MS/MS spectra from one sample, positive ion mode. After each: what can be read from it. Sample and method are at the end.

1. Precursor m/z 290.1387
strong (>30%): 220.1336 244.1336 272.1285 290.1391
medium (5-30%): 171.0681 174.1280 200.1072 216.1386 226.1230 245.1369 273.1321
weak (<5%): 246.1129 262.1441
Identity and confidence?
Likely formula C16H19NO4 ([M+H]+, ion C16H20NO4+). Estimated probability 0.86. Retention time: 3.9 min.
Peaks: m/z 174.1280 C12H16N+; m/z 200.1072 C13H14NO+ loss of C3H6O3; m/z 216.1386 C14H18NO+ loss of C2H2O3; m/z 220.1336 C13H18NO2+ loss of C3H2O2; m/z 226.1230 C15H16NO+ loss of CH2O2 + H2O; m/z 244.1336 C15H18NO2+ loss of CH2O2; m/z 262.1441 C15H20NO3+ loss of CO; m/z 272.1285 C16H18NO3+ loss of H2O; m/z 290.1391 precursor

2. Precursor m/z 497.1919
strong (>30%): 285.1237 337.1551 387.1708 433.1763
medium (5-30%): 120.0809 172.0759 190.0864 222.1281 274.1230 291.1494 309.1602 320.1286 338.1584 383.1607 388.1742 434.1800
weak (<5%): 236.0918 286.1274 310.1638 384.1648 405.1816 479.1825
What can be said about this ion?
Likely formula C26H28N2O8 ([M+H]+, ion C26H29N2O8+). Class: Carboxylic acids and derivatives. Estimated probability 0.95. Retention time: 3.9 min.
Peaks: m/z 120.0809 C8H10N+; m/z 172.0759 C11H10NO+; m/z 190.0864 C11H12NO2+; m/z 222.1281 C16H16N+; m/z 274.1230 C19H16NO+; m/z 285.1237 C16H17N2O3+; m/z 291.1494 C19H19N2O+; m/z 309.1602 C19H21N2O2+; m/z 320.1286 C20H18NO3+; m/z 337.1551 C20H21N2O3+; m/z 383.1607 C21H23N2O5+; m/z 387.1708 C24H23N2O3+; m/z 433.1763 C25H25N2O5+ loss of CH2O2 + H2O

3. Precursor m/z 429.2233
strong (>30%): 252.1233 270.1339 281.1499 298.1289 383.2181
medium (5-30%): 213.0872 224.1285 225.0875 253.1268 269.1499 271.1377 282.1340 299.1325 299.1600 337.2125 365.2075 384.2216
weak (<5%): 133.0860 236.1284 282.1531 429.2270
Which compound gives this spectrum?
Likely formula C20H32N2O8 ([M+H]+, ion C20H33N2O8+). Class: Carboxylic acids and derivatives. Estimated probability 0.97. Retention time: 4.0 min.
Peaks: m/z 133.0860 C6H13O3+; m/z 213.0872 C9H13N2O4+; m/z 224.1285 C12H18NO3+; m/z 225.0875 C10H13N2O4+; m/z 252.1233 C13H18NO4+; m/z 269.1499 C13H21N2O4+; m/z 270.1339 C13H20NO5+; m/z 281.1499 C14H21N2O4+; m/z 282.1340 C14H20NO5+; m/z 298.1289 C14H20NO6+; m/z 299.1600 C14H23N2O5+; m/z 337.2125 C18H29N2O4+ loss of C2H4O4; m/z 365.2075 C19H29N2O5+ loss of CH2O2 + H2O; m/z 383.2181 C19H31N2O6+ loss of CH2O2; m/z 429.2270 precursor

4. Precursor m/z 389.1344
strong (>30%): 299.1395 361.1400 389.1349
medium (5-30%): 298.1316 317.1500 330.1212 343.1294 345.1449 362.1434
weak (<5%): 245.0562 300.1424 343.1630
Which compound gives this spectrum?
Ion formula probably C19H21N2O7+. Estimated probability 0.74. Retention time: 4.1 min.
Peaks: m/z 299.1395 C17H19N2O3+ loss of C2H2O4; m/z 317.1500 C17H21N2O4+ loss of C2O3; m/z 343.1294 C18H19N2O5+ loss of CH2O2; m/z 345.1449 C18H21N2O5+ loss of CO2; m/z 361.1400 C18H21N2O6+ loss of CO; m/z 389.1349 precursor

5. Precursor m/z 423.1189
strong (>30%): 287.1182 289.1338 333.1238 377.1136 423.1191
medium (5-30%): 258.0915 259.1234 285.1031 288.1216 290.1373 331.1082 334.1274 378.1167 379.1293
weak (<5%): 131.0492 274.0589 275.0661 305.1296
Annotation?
Likely formula C22H18N2O7 ([M+H]+, ion C22H19N2O7+). Estimated probability 0.96. Retention time: 4.1 min.
Peaks: m/z 258.0915 C18H12NO+; m/z 259.1234 C18H15N2+; m/z 285.1031 C19H13N2O+; m/z 287.1182 C19H15N2O+; m/z 289.1338 C19H17N2O+; m/z 305.1296 C19H17N2O2+; m/z 331.1082 C20H15N2O3+ loss of C2H4O4; m/z 333.1238 C20H17N2O3+ loss of C2H2O4; m/z 377.1136 C21H17N2O5+ loss of CH2O2; m/z 379.1293 C21H19N2O5+ loss of CO2; m/z 423.1191 precursor

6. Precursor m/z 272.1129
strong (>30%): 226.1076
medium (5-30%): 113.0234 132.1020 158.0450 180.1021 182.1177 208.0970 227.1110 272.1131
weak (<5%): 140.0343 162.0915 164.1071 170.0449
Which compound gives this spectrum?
Likely formula C12H17NO6 ([M+H]+, ion C12H18NO6+). Class: Carboxylic acids and derivatives. Estimated probability 0.95. Retention time: 4.2 min.
Peaks: m/z 113.0234 C5H5O3+; m/z 132.1020 C6H14NO2+; m/z 158.0450 C6H8NO4+; m/z 162.0915 C10H12NO+; m/z 180.1021 C10H14NO2+ loss of C2H4O4; m/z 182.1177 C10H16NO2+ loss of C2H2O4; m/z 208.0970 C11H14NO3+ loss of CH2O2 + H2O; m/z 226.1076 C11H16NO4+ loss of CH2O2; m/z 272.1131 precursor

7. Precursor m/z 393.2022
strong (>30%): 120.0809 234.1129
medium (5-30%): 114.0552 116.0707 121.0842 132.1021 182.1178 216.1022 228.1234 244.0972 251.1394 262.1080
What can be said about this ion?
Likely formula C20H28N2O6 ([M+H]+, ion C20H29N2O6+). Class: Carboxylic acids and derivatives. Estimated probability 0.96. Retention time: 4.2 min.
Peaks: m/z 114.0552 C5H8NO2+; m/z 116.0707 C5H10NO2+; m/z 120.0809 C8H10N+; m/z 132.1021 C6H14NO2+; m/z 182.1178 C10H16NO2+; m/z 216.1022 C13H14NO2+; m/z 228.1234 C11H18NO4+; m/z 234.1129 C13H16NO3+; m/z 244.0972 C14H14NO3+; m/z 251.1394 C13H19N2O3+; m/z 262.1080 C14H16NO4+

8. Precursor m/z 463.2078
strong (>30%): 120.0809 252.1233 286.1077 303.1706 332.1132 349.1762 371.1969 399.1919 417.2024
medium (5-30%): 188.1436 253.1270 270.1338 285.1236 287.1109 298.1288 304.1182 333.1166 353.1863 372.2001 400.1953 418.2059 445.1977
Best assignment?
Likely formula C23H30N2O8 ([M+H]+, ion C23H31N2O8+). Class: Carboxylic acids and derivatives. Estimated probability 0.95. Retention time: 4.3 min.
Peaks: m/z 120.0809 C8H10N+; m/z 188.1436 C13H18N+; m/z 252.1233 C13H18NO4+; m/z 270.1338 C13H20NO5+; m/z 285.1236 C16H17N2O3+; m/z 286.1077 C16H16NO4+; m/z 298.1288 C14H20NO6+; m/z 303.1706 C17H23N2O3+; m/z 304.1182 C16H18NO5+; m/z 332.1132 C17H18NO6+; m/z 349.1762 C18H25N2O5+; m/z 353.1863 C21H25N2O3+; m/z 371.1969 C21H27N2O4+ loss of C2H4O4; m/z 399.1919 C22H27N2O5+ loss of CH2O2 + H2O; m/z 417.2024 C22H29N2O6+ loss of CH2O2; m/z 445.1977 C23H29N2O7+ loss of H2O

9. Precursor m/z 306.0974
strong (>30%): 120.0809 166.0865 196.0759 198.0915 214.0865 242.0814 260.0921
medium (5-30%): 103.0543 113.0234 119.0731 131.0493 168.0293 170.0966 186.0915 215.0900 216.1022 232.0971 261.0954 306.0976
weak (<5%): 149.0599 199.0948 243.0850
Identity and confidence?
The ion is C15H16NO6+. Class: Carboxylic acids and derivatives. Estimated probability 1.00. Retention time: 4.3 min.
Peaks: m/z 103.0543 C8H7+; m/z 113.0234 C5H5O3+; m/z 120.0809 C8H10N+; m/z 131.0493 C9H7O+; m/z 166.0865 C9H12NO2+; m/z 168.0293 C7H6NO4+; m/z 170.0966 C12H12N+; m/z 186.0915 C12H12NO+; m/z 196.0759 C13H10NO+; m/z 198.0915 C13H12NO+; m/z 214.0865 C13H12NO2+ loss of C2H4O4; m/z 216.1022 C13H14NO2+ loss of C2H2O4; m/z 232.0971 C13H14NO3+ loss of C2H2O3; m/z 242.0814 C14H12NO3+ loss of CH2O2 + H2O; m/z 260.0921 C14H14NO4+ loss of CH2O2; m/z 306.0976 precursor

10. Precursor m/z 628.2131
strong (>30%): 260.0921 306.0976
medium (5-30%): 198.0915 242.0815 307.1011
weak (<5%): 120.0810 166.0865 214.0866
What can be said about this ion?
Unassigned. Retention time: 4.3 min.

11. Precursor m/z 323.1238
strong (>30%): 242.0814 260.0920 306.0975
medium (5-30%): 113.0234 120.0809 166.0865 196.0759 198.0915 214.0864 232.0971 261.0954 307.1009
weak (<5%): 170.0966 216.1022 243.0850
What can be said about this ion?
The ion is C15H19N2O6+. Class: Carboxylic acids and derivatives. Estimated probability 1.00. Retention time: 4.3 min.
Peaks: m/z 113.0234 C5H5O3+; m/z 120.0809 C8H10N+; m/z 166.0865 C9H12NO2+; m/z 170.0966 C12H12N+; m/z 196.0759 C13H10NO+; m/z 198.0915 C13H12NO+; m/z 214.0864 C13H12NO2+; m/z 232.0971 C13H14NO3+ loss of C2H5NO3; m/z 242.0814 C14H12NO3+ loss of CH7NO3; m/z 260.0920 C14H14NO4+ loss of CH5NO2; m/z 306.0975 C15H16NO6+ loss of NH3

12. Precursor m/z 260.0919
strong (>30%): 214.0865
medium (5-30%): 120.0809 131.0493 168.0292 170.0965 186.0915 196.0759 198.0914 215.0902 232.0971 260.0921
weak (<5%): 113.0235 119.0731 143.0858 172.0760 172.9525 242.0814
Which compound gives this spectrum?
The ion is C14H14NO4+. Class: Carboxylic acids and derivatives. Estimated probability 1.00. Retention time: 4.3 min.
Peaks: m/z 113.0235 C5H5O3+; m/z 120.0809 C8H10N+; m/z 131.0493 C9H7O+; m/z 168.0292 C7H6NO4+ loss of C7H8; m/z 170.0965 C12H12N+ loss of C2H2O4; m/z 186.0915 C12H12NO+ loss of C2H2O3; m/z 196.0759 C13H10NO+ loss of CH2O2 + H2O; m/z 198.0914 C13H12NO+ loss of CH2O3; m/z 214.0865 C13H12NO2+ loss of CH2O2; m/z 232.0971 C13H14NO3+ loss of CO; m/z 242.0814 C14H12NO3+ loss of H2O; m/z 260.0921 precursor

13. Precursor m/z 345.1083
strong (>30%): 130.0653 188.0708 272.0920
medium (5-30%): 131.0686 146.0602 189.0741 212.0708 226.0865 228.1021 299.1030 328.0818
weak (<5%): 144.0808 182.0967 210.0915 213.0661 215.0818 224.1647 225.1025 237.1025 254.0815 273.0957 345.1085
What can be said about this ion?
Likely formula C17H16N2O6 ([M+H]+, ion C17H17N2O6+). Estimated probability 0.99. Retention time: 4.3 min.
Peaks: m/z 130.0653 C9H8N+; m/z 146.0602 C9H8NO+; m/z 188.0708 C11H10NO2+; m/z 212.0708 C13H10NO2+; m/z 213.0661 C12H9N2O2+; m/z 226.0865 C14H12NO2+; m/z 228.1021 C14H14NO2+; m/z 272.0920 C15H14NO4+ loss of C2H3NO2; m/z 299.1030 C16H15N2O4+ loss of CH2O2; m/z 328.0818 C17H14NO6+ loss of NH3; m/z 345.1085 precursor

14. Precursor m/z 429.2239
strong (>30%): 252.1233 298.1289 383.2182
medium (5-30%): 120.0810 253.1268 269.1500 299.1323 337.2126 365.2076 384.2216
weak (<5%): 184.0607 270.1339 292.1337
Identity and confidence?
Likely formula C20H32N2O8 ([M+H]+, ion C20H33N2O8+). Class: Carboxylic acids and derivatives. Estimated probability 0.96. Retention time: 4.5 min.
Peaks: m/z 120.0810 C8H10N+; m/z 252.1233 C13H18NO4+; m/z 269.1500 C13H21N2O4+; m/z 270.1339 C13H20NO5+; m/z 298.1289 C14H20NO6+; m/z 337.2126 C18H29N2O4+ loss of C2H4O4; m/z 365.2076 C19H29N2O5+ loss of CH2O2 + H2O; m/z 383.2182 C19H31N2O6+ loss of CH2O2

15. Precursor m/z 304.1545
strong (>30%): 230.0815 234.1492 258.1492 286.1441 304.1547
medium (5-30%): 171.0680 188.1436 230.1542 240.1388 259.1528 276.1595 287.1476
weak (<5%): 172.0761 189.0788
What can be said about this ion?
Likely formula C17H21NO4 ([M+H]+, ion C17H22NO4+). Estimated probability 0.81. Retention time: 4.5 min.
Peaks: m/z 188.1436 C13H18N+; m/z 230.0815 C13H12NO3+ loss of C4H10O; m/z 230.1542 C15H20NO+ loss of C2H2O3; m/z 234.1492 C14H20NO2+ loss of C3H2O2; m/z 240.1388 C16H18NO+ loss of CH2O2 + H2O; m/z 258.1492 C16H20NO2+ loss of CH2O2; m/z 276.1595 C16H22NO3+ loss of CO; m/z 286.1441 C17H20NO3+ loss of H2O; m/z 304.1547 precursor

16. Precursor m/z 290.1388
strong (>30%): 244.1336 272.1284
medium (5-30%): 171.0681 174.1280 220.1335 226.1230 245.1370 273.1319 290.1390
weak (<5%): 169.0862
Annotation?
Likely formula C16H19NO4 ([M+H]+, ion C16H20NO4+). Estimated probability 0.88. Retention time: 4.7 min.
Peaks: m/z 174.1280 C12H16N+; m/z 220.1335 C13H18NO2+ loss of C3H2O2; m/z 226.1230 C15H16NO+ loss of CH2O2 + H2O; m/z 244.1336 C15H18NO2+ loss of CH2O2; m/z 272.1284 C16H18NO3+ loss of H2O; m/z 290.1390 precursor

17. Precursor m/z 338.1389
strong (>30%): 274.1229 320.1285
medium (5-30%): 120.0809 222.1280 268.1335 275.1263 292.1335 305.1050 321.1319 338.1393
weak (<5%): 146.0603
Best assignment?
The ion is C20H20NO4+. Estimated probability 0.98. Retention time: 4.8 min.
Peaks: m/z 120.0809 C8H10N+; m/z 222.1280 C16H16N+; m/z 268.1335 C17H18NO2+ loss of C3H2O2; m/z 274.1229 C19H16NO+ loss of CH2O2 + H2O; m/z 292.1335 C19H18NO2+ loss of CH2O2; m/z 320.1285 C20H18NO3+ loss of H2O; m/z 338.1393 precursor

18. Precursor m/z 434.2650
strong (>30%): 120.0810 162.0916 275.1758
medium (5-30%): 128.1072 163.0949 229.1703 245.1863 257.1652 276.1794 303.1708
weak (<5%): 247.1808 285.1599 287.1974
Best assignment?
Likely formula C23H35N3O5 ([M+H]+, ion C23H36N3O5+). Estimated probability 0.99. Retention time: 4.9 min.
Peaks: m/z 120.0810 C8H10N+; m/z 128.1072 C7H14NO+; m/z 162.0916 C10H12NO+; m/z 229.1703 C15H21N2+; m/z 245.1863 C12H25N2O3+; m/z 257.1652 C16H21N2O+; m/z 275.1758 C16H23N2O2+; m/z 285.1599 C17H21N2O2+; m/z 303.1708 C17H23N2O3+

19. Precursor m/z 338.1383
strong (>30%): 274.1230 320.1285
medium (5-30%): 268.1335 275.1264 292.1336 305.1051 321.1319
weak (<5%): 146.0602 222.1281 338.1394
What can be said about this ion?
The ion is C20H20NO4+. Estimated probability 0.98. Retention time: 5.4 min.
Peaks: m/z 222.1281 C16H16N+; m/z 268.1335 C17H18NO2+ loss of C3H2O2; m/z 274.1230 C19H16NO+ loss of CH2O2 + H2O; m/z 292.1336 C19H18NO2+ loss of CH2O2; m/z 320.1285 C20H18NO3+ loss of H2O; m/z 338.1394 precursor

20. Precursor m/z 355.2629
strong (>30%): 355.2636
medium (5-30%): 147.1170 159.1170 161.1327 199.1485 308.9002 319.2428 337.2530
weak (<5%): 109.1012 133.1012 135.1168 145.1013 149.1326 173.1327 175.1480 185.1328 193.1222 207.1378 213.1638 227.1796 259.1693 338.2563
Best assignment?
The ion is C24H35O2+. Class: Steroids and steroid derivatives. Estimated probability 1.00. Retention time: 5.5 min.
Peaks: m/z 109.1012 C8H13+; m/z 133.1012 C10H13+; m/z 135.1168 C10H15+; m/z 145.1013 C11H13+; m/z 147.1170 C11H15+; m/z 149.1326 C11H17+; m/z 159.1170 C12H15+; m/z 161.1327 C12H17+; m/z 173.1327 C13H17+; m/z 175.1480 C13H19+; m/z 185.1328 C14H17+; m/z 193.1222 C12H17O2+; m/z 199.1485 C15H19+; m/z 207.1378 C13H19O2+; m/z 213.1638 C16H21+; m/z 227.1796 C17H23+; m/z 259.1693 C17H23O2+ loss of C7H12; m/z 319.2428 C24H31+ loss of 2 H2O; m/z 337.2530 C24H33O+ loss of H2O; m/z 355.2636 precursor

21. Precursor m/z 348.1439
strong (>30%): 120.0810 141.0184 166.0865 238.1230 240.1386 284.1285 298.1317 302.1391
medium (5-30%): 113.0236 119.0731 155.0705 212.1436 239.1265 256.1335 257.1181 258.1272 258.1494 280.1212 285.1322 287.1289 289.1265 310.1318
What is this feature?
Likely formula C18H21NO6 ([M+H]+, ion C18H22NO6+). Class: Carboxylic acids and derivatives. Estimated probability 0.97. Retention time: 5.7 min.
Peaks: m/z 113.0236 C5H5O3+; m/z 120.0810 C8H10N+; m/z 141.0184 C6H5O4+; m/z 155.0705 C8H11O3+; m/z 166.0865 C9H12NO2+; m/z 212.1436 C15H18N+; m/z 238.1230 C16H16NO+; m/z 240.1386 C16H18NO+; m/z 256.1335 C16H18NO2+ loss of C2H4O4; m/z 257.1181 C16H17O3+ loss of C2H5NO3; m/z 258.1494 C16H20NO2+ loss of C2H2O4; m/z 284.1285 C17H18NO3+ loss of CH2O2 + H2O; m/z 287.1289 C17H19O4+ loss of CH3NO2; m/z 302.1391 C17H20NO4+ loss of CH2O2

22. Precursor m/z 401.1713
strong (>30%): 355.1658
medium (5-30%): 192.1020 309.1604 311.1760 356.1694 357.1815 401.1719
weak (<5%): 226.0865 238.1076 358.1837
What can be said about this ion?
Likely formula C21H24N2O6 ([M+H]+, ion C21H25N2O6+). Class: Carboxylic acids and derivatives. Estimated probability 0.98. Retention time: 5.7 min.
Peaks: m/z 192.1020 C11H14NO2+; m/z 238.1076 C12H16NO4+; m/z 309.1604 C19H21N2O2+ loss of C2H4O4; m/z 311.1760 C19H23N2O2+ loss of C2H2O4; m/z 355.1658 C20H23N2O4+ loss of CH2O2; m/z 357.1815 C20H25N2O4+ loss of CO2; m/z 401.1719 precursor
Chance of each structure for C21H24N2O6 [M+H]+: CC(C)CC(NC1=CC(=O)C(NC(Cc2ccccc2)C(=O)O)=CC1=O)C(=O)O (in silico): 0.11; CC(C)CC(NC1=CC(=O)C(=O)C=C1NC(Cc1ccccc1)C(=O)O)C(=O)O (in silico): 0.08; none of these: 0.81

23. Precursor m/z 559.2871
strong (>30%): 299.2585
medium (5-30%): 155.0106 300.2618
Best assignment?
The ion is C24H48O12P+. Class: Glycerophospholipids. Estimated probability 0.99. Retention time: 6.9 min.
Peaks: m/z 155.0106 C3H8O5P+; m/z 299.2585 C18H35O3+

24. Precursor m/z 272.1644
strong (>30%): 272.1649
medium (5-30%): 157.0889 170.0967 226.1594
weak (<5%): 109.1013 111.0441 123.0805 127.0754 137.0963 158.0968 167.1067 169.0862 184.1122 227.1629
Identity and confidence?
Likely formula C17H21NO2 ([M+H]+, ion C17H22NO2+). Estimated probability 0.95. Retention time: 7.2 min.
Peaks: m/z 109.1013 C8H13+; m/z 157.0889 C11H11N+•; m/z 158.0968 C11H12N+; m/z 170.0967 C12H12N+; m/z 226.1594 C16H20N+ loss of CH2O2; m/z 272.1649 precursor

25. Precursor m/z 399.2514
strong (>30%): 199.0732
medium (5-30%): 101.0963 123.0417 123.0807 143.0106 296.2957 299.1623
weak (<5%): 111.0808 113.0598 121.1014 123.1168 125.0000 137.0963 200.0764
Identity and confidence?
Tentative: Tri(butoxyethyl)phosphate (C18H39O7P, [M+H]+), C(COCCCC)OP(=O)(OCCOCCCC)OCCOCCCC, or a close isomer. (Organic acids and derivatives / Organic phosphoric acids and derivatives). Retention time: 7.5 min.
Peaks: m/z 125.0000 C2H6O4P+; m/z 143.0106 C2H8O5P+; m/z 199.0732 C6H16O5P+; m/z 299.1623 C12H28O6P+

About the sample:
Organism: Actinobacteria bacterium OV320
MS platform: Q Exactive
Preparation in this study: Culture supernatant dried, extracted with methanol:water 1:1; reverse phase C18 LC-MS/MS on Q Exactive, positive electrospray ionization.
Material: culture supernatant
Extract: methanol-water (1:1)
Method: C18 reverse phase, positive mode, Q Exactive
Medium: R2A
Strain: Actinobacteria bacterium OV320
Project: Populus trees 153 microbial isolates
MassIVE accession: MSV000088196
